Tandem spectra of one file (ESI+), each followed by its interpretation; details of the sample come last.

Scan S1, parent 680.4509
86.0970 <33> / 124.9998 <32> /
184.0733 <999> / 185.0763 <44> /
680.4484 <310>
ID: Ion formula C34H67NO10P+; adduct and structure open. (p = 0.99). Retention time: 754 s.
Peak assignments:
184.0733 C5H15NO4P+
680.4484 C34H67NO10P+ (precursor)

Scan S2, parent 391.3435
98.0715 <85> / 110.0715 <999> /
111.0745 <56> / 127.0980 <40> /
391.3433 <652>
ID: C23H43N4O+; most likely C23H42N4O as [M+H]+. No structure assigned. (p = 0.93). Retention time: 620 s.
Chance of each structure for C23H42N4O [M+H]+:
CCCCCCCCC=CCCCCCCCC(=O)NCCc1cnc(N)[nH]1 (in silico), p=0.18
not listed, p=0.82
Peak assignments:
98.0715 C4H8N3+
110.0715 C5H8N3+
391.3433 C23H43N4O+ (precursor)

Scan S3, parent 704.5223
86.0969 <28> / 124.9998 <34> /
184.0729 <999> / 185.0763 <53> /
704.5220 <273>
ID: C38H75NO8P+; most likely C38H74NO8P as [M+H]+. No structure assigned. Class: Glycerophospholipids. (p = 0.96). Retention time: 1069 s.
Peak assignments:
184.0729 C5H15NO4P+
704.5220 C38H75NO8P+ (precursor)

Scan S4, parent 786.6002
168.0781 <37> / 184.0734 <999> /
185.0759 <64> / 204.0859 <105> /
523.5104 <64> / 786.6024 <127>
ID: PC 36:2, C44H84NO8P, [M+H]+; phosphatidylcholine by its class-specific fragments. Retention time: 1469 s.
Peak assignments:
184.0734 C5H15NO4P+
523.5104 C34H67O3+
786.6024 C44H85NO8P+ (precursor)

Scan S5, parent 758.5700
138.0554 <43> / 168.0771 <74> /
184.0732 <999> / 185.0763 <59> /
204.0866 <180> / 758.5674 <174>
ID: phosphatidylcholine; PC 34:2; C42H80NO8P; [M+H]+. Retention time: 999 s.
Peak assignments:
138.0554 C7H8NO2+
184.0732 C5H15NO4P+
204.0866 C8H14NO5+
758.5674 C42H81NO8P+ (precursor)

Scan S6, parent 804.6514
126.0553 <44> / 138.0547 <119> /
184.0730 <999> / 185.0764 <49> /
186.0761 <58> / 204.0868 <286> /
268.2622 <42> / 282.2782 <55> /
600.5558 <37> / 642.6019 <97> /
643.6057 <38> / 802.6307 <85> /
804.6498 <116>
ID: PC 37:0, C45H90NO8P, [M+H]+; phosphatidylcholine by its class-specific fragments. Sum composition; the individual chains are not resolved. Retention time: 1477 s.
Peak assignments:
126.0553 C6H8NO2+
138.0547 C7H8NO2+
184.0730 C5H15NO4P+
204.0868 C8H14NO5+
804.6498 C45H91NO8P+ (precursor)

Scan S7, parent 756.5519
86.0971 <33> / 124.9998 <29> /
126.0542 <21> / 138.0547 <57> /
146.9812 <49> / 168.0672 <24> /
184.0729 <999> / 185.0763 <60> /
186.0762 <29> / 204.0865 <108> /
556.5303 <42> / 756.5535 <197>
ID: C42H79NO8P+; most likely C42H78NO8P as [M+H]+. No structure assigned. Class: Glycerophospholipids. (p = 0.96). Retention time: 1092 s.
Peak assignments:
138.0547 C7H8NO2+
184.0729 C9H12O4+•
204.0865 C8H14NO5+
556.5303 C34H70NO4+
756.5535 C42H79NO8P+ (precursor)

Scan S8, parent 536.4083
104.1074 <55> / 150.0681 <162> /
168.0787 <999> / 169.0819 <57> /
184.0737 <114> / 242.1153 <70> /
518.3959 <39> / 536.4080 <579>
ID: Ion formula C28H59NO6P+; adduct and structure open. (p = 1.00). Retention time: 738 s.
Peak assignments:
104.1074 C5H14NO+
168.0787 C5H15NO3P+
184.0737 C5H15NO4P+
242.1153 C8H21NO5P+
536.4080 C28H59NO6P+ (precursor)

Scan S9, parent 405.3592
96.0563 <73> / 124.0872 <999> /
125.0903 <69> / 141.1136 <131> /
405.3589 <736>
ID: C24H45N4O+; most likely C24H44N4O as [M+H]+. No structure assigned. (p = 0.98). Retention time: 642 s.
Chance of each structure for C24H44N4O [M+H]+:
CCCCCCCCC=CCCCCCCCC(=O)NCCCc1cnc(N)[nH]1 (in silico), p=0.20
not listed, p=0.80
Peak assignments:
96.0563 C4H6N3+
124.0872 C6H10N3+
141.1136 C6H13N4+
405.3589 C24H45N4O+ (precursor)

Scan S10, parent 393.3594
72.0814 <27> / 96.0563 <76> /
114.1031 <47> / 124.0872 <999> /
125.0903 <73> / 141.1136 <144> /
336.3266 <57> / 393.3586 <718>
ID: C23H45N4O+; most likely C23H44N4O as [M+H]+. No structure assigned. (p = 0.97). Retention time: 656 s.
Chance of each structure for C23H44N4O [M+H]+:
CCCCCCCCCCCCCCCCC(=O)NCCCc1cnc(N)[nH]1 (in silico), p=0.22
not listed, p=0.78
Peak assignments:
96.0563 C4H6N3+
114.1031 C5H12N3+
124.0872 C6H10N3+
141.1136 C6H13N4+
336.3266 C22H42NO+ loss of CH3N3
393.3586 C23H45N4O+ (precursor)

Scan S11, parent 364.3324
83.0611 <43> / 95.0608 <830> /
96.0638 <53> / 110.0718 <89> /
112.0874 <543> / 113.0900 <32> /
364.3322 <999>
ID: C22H42N3O+; most likely C22H41N3O as [M+H]+. No structure assigned. Class: Fatty Acyls. (p = 0.99). Retention time: 610 s.
Peak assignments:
83.0611 C4H7N2+
95.0608 C5H7N2+
110.0718 C5H8N3+
112.0874 C5H10N3+
364.3322 C22H42N3O+ (precursor)

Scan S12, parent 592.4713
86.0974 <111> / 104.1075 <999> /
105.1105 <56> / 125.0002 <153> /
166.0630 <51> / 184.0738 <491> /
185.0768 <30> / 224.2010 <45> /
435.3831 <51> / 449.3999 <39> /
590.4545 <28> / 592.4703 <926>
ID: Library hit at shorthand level: LPC O-24:1 | C32H66NO6P | [M+H]+. (ether lysophosphatidylcholine). Retention time: 937 s.
Peak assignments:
86.0974 C5H12N+
104.1075 C5H14NO+
125.0002 C2H6O4P+
166.0630 C5H13NO3P+
184.0738 C5H15NO4P+
592.4703 C32H67NO6P+ (precursor)

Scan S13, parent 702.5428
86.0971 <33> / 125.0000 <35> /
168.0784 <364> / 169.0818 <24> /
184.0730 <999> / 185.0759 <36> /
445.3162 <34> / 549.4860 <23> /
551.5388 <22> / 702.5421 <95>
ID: Ion formula C39H77NO7P+; adduct and structure open. Class: Glycerophospholipids. (p = 0.99). Retention time: 1489 s.
Peak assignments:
168.0784 C5H15NO3P+
184.0730 C5H15NO4P+
702.5421 C39H77NO7P+ (precursor)

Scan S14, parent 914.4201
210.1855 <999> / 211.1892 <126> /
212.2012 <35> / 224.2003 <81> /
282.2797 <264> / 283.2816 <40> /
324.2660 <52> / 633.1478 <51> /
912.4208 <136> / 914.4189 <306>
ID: Not annotated. Retention time: 851 s.

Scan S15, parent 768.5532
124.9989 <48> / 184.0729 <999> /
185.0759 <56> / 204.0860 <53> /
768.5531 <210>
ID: Ion formula C43H79NO8P+; adduct and structure open. Class: Glycerophospholipids. (p = 0.99). Retention time: 1119 s.
Peak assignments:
184.0729 C9H12O4+•
768.5531 C43H79NO8P+ (precursor)

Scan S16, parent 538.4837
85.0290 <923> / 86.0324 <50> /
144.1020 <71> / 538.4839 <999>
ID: Ion formula C33H64NO4+; adduct and structure open. Class: Fatty Acyls. (p = 0.94). Retention time: 968 s.
Peak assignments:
85.0290 C4H5O2+
144.1020 C7H14NO2+
538.4839 C33H64NO4+ (precursor)

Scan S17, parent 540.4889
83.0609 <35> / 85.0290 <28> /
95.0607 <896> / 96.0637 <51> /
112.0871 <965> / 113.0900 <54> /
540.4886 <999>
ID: Ion formula C35H62N3O+; adduct and structure open. (p = 0.99). Retention time: 1031 s.
Peak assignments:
95.0607 C5H7N2+
112.0871 C5H10N3+
540.4886 C35H62N3O+ (precursor)

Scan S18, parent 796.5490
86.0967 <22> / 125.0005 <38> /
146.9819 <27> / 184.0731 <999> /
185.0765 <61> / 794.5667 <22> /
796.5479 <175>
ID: C44H79NO9P+; most likely C44H78NO9P as [M+H]+. No structure assigned. Class: Glycerophospholipids. (p = 0.96). Retention time: 1053 s.
Peak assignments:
184.0731 C5H15NO4P+
796.5479 C44H79NO9P+ (precursor)

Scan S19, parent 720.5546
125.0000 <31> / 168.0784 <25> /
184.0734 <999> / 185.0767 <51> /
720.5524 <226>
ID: Lipid PC 31:0 (C39H78NO8P, [M+H]+); chains and positions are not fixed. (p = 0.95). Retention time: 928 s.
Peak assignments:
184.0734 C5H15NO4P+
720.5524 C39H79NO8P+ (precursor)

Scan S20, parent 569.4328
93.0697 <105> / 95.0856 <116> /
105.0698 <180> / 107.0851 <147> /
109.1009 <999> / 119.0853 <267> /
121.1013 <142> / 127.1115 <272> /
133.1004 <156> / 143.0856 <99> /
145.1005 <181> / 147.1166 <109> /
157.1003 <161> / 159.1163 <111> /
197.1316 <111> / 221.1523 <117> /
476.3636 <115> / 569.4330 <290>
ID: C40H57O2+; most likely C40H56O2 as [M+H]+. No structure assigned. Class: Prenol lipids. (p = 0.93). Retention time: 1119 s.
Chance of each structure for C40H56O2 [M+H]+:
Zeaxanthin, CC(C=CC=C(C)C=CC1=C(C)CC(O)CC1(C)C)=CC=CC=C(C)C=CC=C(C)C=CC1=C(C)CC(O)CC1(C)C, p=0.30
CC(C=CC=C(C)C=CC1=C(C)CCCC1(C)C)=CC=CC=C(C)C=CC=C(C)C1=CC2C(C)(C)CC(O)CC2(C)O1, p=0.05
Cryptocapsin, CC(C=CC=C(C)C=CC(=O)C1(C)CC(O)CC1(C)C)=CC=CC=C(C)C=CC=C(C)C=CC1=C(C)CCCC1(C)C, p=0.04
not listed, p=0.61
Peak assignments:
93.0697 C7H9+
95.0856 C7H11+
105.0698 C8H9+
107.0851 C8H11+
109.1009 C8H13+
119.0853 C9H11+
121.1013 C9H13+
127.1115 C8H15O+
143.0856 C11H11+
147.1166 C11H15+
569.4330 C40H57O2+ (precursor)

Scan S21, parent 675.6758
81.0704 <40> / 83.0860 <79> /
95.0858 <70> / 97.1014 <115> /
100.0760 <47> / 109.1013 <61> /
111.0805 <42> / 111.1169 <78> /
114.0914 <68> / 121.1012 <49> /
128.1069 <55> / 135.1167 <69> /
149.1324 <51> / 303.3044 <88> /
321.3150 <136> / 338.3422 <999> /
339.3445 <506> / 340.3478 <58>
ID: Ion formula C44H87N2O2+; adduct and structure open. Class: Fatty Acyls. (p = 0.99). Retention time: 1013 s.
Peak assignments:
83.0860 C6H11+
95.0858 C7H11+
97.1014 C7H13+
100.0760 C5H10NO+
109.1013 C8H13+
111.0805 C7H11O+
111.1169 C8H15+
114.0914 C6H12NO+
121.1012 C9H13+
128.1069 C7H14NO+
135.1167 C10H15+
149.1324 C11H17+
303.3044 C22H39+
321.3150 C22H41O+
338.3422 C22H44NO+

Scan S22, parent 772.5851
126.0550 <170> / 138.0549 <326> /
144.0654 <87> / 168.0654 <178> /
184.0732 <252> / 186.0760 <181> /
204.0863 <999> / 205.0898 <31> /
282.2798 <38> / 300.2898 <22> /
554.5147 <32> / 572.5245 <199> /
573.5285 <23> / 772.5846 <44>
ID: C43H83NO8P+; most likely C43H82NO8P as [M+H]+. No structure assigned. Class: Glycerophospholipids. (p = 0.92). Retention time: 1043 s.
Peak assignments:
126.0550 C6H8NO2+
138.0549 C7H8NO2+
144.0654 C6H10NO3+
168.0654 C8H10NO3+
184.0732 C5H15NO4P+
186.0760 C8H12NO4+
204.0863 C8H14NO5+
572.5245 C34H70NO5+
772.5846 C43H83NO8P+ (precursor)

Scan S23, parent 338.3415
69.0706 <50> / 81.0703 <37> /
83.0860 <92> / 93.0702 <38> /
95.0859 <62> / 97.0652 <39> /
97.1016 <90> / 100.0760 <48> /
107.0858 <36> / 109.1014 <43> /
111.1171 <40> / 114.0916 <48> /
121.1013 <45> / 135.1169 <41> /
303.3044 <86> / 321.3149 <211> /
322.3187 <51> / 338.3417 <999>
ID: Ion formula C22H44NO+; adduct and structure open. Class: Fatty Acyls. (p = 1.00). Retention time: 1009 s.
Peak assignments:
69.0706 C5H9+
81.0703 C6H9+
83.0860 C6H11+
93.0702 C7H9+
95.0859 C7H11+
97.0652 C6H9O+
97.1016 C7H13+
100.0760 C5H10NO+
107.0858 C8H11+
109.1014 C8H13+
111.1171 C8H15+
114.0916 C6H12NO+
121.1013 C9H13+
135.1169 C10H15+
303.3044 C22H39+ loss of H2O + NH3
321.3149 C22H41O+ loss of NH3
338.3417 C22H44NO+ (precursor)

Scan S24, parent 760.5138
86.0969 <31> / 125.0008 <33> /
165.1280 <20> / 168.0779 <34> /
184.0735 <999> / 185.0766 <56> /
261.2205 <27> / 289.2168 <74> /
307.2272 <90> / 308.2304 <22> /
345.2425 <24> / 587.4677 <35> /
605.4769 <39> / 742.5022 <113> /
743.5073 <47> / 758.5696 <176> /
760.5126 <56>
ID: Lipid PS 34:2 (C40H74NO10P, [M+H]+); chains and positions are not fixed. (p = 0.95). Retention time: 911 s.
Peak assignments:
184.0735 C5H15NO4P+
289.2168 C19H29O2+
307.2272 C19H31O3+
742.5022 C40H73NO9P+ loss of H2O
760.5126 C40H75NO10P+ (precursor)

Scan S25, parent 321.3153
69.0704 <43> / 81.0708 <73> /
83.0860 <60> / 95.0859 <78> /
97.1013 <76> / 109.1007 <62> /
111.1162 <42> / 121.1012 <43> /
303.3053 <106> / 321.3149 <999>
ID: Ion formula C22H41O+; adduct and structure open. (p = 0.99) May be an in-source fragment of S23. Retention time: 1012 s.
Peak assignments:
69.0704 C5H9+
81.0708 C6H9+
83.0860 C6H11+
95.0859 C7H11+
97.1013 C7H13+
109.1007 C8H13+
111.1162 C8H15+
121.1012 C9H13+
303.3053 C22H39+ loss of H2O
321.3149 C22H41O+ (precursor)

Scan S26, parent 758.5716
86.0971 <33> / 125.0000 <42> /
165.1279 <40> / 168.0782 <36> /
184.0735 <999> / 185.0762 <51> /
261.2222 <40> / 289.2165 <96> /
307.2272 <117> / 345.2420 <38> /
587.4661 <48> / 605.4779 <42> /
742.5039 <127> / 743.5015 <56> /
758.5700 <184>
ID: [M+H]+ of PC 34:2, C42H80NO8P (rule-based lipid annotation). Retention time: 908 s.
Peak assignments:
125.0000 C2H6O4P+
165.1279 C11H17O+
184.0735 C5H15NO4P+
261.2222 C18H29O+
289.2165 C19H29O2+
307.2272 C19H31O3+
758.5700 C42H81NO8P+ (precursor)

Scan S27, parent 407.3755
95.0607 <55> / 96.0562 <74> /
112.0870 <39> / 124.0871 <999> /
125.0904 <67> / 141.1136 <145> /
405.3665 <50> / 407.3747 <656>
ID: C24H47N4O+; most likely C24H46N4O as [M+H]+. No structure assigned. (p = 0.97). Retention time: 723 s.
Chance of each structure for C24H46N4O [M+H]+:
CCCCCCCCCCCCCCCCCC(=O)NCCCc1cnc(N)[nH]1 (in silico), p=0.19
not listed, p=0.81
Peak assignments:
95.0607 C5H7N2+
96.0562 C4H6N3+
124.0871 C6H10N3+
141.1136 C6H13N4+
407.3747 C24H47N4O+ (precursor)

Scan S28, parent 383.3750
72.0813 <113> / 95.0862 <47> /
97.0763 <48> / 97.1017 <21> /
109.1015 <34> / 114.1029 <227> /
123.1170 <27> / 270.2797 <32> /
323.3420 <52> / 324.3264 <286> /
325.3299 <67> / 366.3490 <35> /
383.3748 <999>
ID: Level 3: related to the [M+H]+ ion of a known compound, CCCCCCCCCCCCCCC(=O)NCCCCN=C(N)N, with +C2H4 (+28.0313 Da). Ion C22H47N4O+, neutral C22H46N4O. Probably C2H4 more (chain two carbons longer, or two methyls); the site is not known. The scaffold is a hypothesis. Retention time: 646 s.
Peak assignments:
72.0813 C4H10N+
95.0862 C7H11+
97.0763 C5H9N2+
97.1017 C7H13+
109.1015 C8H13+
114.1029 C5H12N3+
123.1170 C9H15+
270.2797 C17H36NO+
323.3420 C21H43N2+ loss of CH4N2O
324.3264 C21H42NO+ loss of CH5N3
366.3490 C22H44N3O+ loss of NH3
383.3748 C22H47N4O+ (precursor)

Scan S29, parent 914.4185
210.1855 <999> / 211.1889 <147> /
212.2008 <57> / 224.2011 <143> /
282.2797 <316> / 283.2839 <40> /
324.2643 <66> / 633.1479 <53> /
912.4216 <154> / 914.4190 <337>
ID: Not annotated. Retention time: 849 s.

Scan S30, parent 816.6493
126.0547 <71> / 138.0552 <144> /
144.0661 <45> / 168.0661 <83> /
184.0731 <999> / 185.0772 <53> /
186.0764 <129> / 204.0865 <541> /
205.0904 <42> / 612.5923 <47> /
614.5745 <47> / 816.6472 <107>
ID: phosphatidylcholine; PC 38:1; C46H90NO8P; [M+H]+. Retention time: 1493 s.
Peak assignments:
126.0547 C6H8NO2+
138.0552 C7H8NO2+
144.0661 C6H10NO3+
168.0661 C8H10NO3+
184.0731 C5H15NO4P+
204.0865 C8H14NO5+
612.5923 C38H78NO4+
614.5745 C37H76NO5+
816.6472 C46H91NO8P+ (precursor)

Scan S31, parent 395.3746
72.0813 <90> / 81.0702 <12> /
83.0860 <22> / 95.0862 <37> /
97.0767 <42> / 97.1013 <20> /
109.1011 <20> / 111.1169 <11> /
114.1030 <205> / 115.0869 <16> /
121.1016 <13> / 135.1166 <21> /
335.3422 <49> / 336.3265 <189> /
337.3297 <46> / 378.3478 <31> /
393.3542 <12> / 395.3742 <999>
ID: C23H47N4O+; most likely C23H46N4O as [M+H]+. No structure assigned. Class: Fatty Acyls. (p = 0.95). Retention time: 637 s.
Peak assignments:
72.0813 C4H10N+
81.0702 C6H9+
83.0860 C6H11+
95.0862 C7H11+
97.0767 C5H9N2+
97.1013 C7H13+
109.1011 C8H13+
111.1169 C8H15+
114.1030 C5H12N3+
115.0869 C5H11N2O+
121.1016 C9H13+
135.1166 C10H15+
335.3422 C22H43N2+ loss of CH4N2O
336.3265 C22H42NO+ loss of CH5N3
378.3478 C23H44N3O+ loss of NH3
395.3742 C23H47N4O+ (precursor)

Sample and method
Organism or sample type: Suberea (sponge)
Sample metadata: material: frozen sponge tissue; setting: Solomon Islands; method: C18 reversed phase, positive ESI, Bruker ImpactII Qq-TOF; extract: dichloromethane-methanol (1:1)
Project: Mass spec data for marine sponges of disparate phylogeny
